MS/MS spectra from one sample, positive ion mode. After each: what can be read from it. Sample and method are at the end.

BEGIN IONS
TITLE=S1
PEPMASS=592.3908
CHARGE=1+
89.060 999 C4H9O2+
133.086 739 C6H13O3+
99.081 253
177.112 193 C8H17O4+
575.364 183 C26H55O13+ (loss of NH3)
87.044 133 C4H7O2+
143.107 59
239.149 55
283.175 49
81.070 47
131.070 42 C6H11O3+
195.123 42
231.159 37
113.096 31
END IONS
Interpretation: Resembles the [M+NH4]+ spectrum of dodecaethylene glycol (OCCOCCOCCOCCOCCOCCOCCOCCOCCOCCOCCOCCO, m/z 564.3590); the precursor differs by +C2H4. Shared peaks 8, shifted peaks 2. That gives C26H54O13 ([M+NH4]+). Treat the relationship as a lead only. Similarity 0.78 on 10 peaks. Retention time: 5.4 min.

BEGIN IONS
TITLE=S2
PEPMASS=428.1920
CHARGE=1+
83.049 999 C5H7O+
393.154 476 C20H25O8+ (loss of H2O + NH3)
375.144 347 C20H23O7+ (loss of 2 H2O + NH3)
300.237 329
347.149 315 C19H23O6+ (loss of CH7NO3)
84.053 268
127.075 267 C7H11O2+
329.138 220 C19H21O5+ (loss of CH9NO4)
141.091 216 C8H13O2+
87.044 209 C4H7O2+
411.164 209 C20H27O9+ (loss of NH3)
365.160 208 C19H25O7+ (loss of CH5NO2)
81.070 156 C6H9+
301.143 147 C18H21O4+ (loss of C2H9NO5)
129.091 144 C7H13O2+
128.079 140
375.182 138
287.128 136 C17H19O4+ (loss of C3H11NO5)
357.170 130
101.060 128 C5H9O2+
357.132 120 C20H21O6+ (loss of H9NO3)
333.134 116 C18H21O6+ (loss of C2H9NO3)
142.094 116
109.065 113 C7H9O+
351.144 112 C18H23O7+ (loss of C2H7NO2)
89.060 106 C4H9O2+
85.065 104 C5H9O+
329.175 99
241.123 98
99.044 94 C5H7O2+
311.127 91 C19H19O4+ (loss of CH11NO5)
117.055 89 C5H9O3+
305.139 89 C17H21O5+ (loss of C3H9NO4)
269.118 87 C17H17O3+ (loss of C3H13NO6)
283.132 85 C18H19O3+ (loss of C2H11NO6)
285.149 84 C18H21O3+ (loss of C2H9NO6)
END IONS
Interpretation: Likely formula C20H26O9 ([M+NH4]+, ion C20H30NO9+). Retention time: 5.4 min.

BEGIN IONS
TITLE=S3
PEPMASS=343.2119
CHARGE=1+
179.107 999 C11H15O2+ (loss of C7H16O4)
149.096 909 C10H13O+ (loss of C8H18O5)
217.159 839 C15H21O+ (loss of C3H10O5)
289.179 817 C18H25O3+ (loss of 3 H2O)
307.190 749 C18H27O4+ (loss of 2 H2O)
245.154 741 C16H21O2+ (loss of C2H10O4)
205.122 725
139.075 721 C8H11O2+
263.164 686 C16H23O3+ (loss of C2H8O3)
159.117 595 C12H15+ (loss of C6H16O6)
233.117 570
107.086 555 C8H11+
235.170 507 C15H23O2+ (loss of C3H8O4)
251.127 463
195.138 449 C12H19O2+ (loss of C6H12O4)
221.154 416 C14H21O2+ (loss of C4H10O4)
271.169 415 C18H23O2+ (loss of H8O4)
261.185 413 C17H25O2+ (loss of CH6O4)
93.070 410 C7H9+
187.112 402 C13H15O+ (loss of C5H16O5)
121.101 396 C9H13+
325.202 387
165.091 362 C10H13O2+ (loss of C8H18O4)
109.065 357 C7H9O+
119.085 348 C9H11+
243.175 340 C17H23O+ (loss of CH8O5)
135.080 326 C9H11O+
95.085 322 C7H11+
161.096 308 C11H13O+ (loss of C7H18O5)
133.101 300 C10H13+
109.101 290 C8H13+
123.080 259 C8H11O+
203.143 256
145.101 253 C11H13+ (loss of C7H18O6)
189.163 249 C14H21+ (loss of C4H10O6)
225.112 245 C12H17O4+ (loss of C6H14O2)
END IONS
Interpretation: The ion is C18H31O6+. Retention time: 5.5 min.

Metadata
Source given for the study: environmental samples
Mass spectrometer: Q Exactive
Preparation in this study: DOM extracted from seawater by solid-phase extraction (PPL cartridges); analysed by LC-MS on a Q Exactive.
Method: Q Exactive LC-MS
Setting: coral reef
Extract: solid-phase extraction (PPL)
Material: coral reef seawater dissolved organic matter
Title: DOM - Curacao Coral Reef
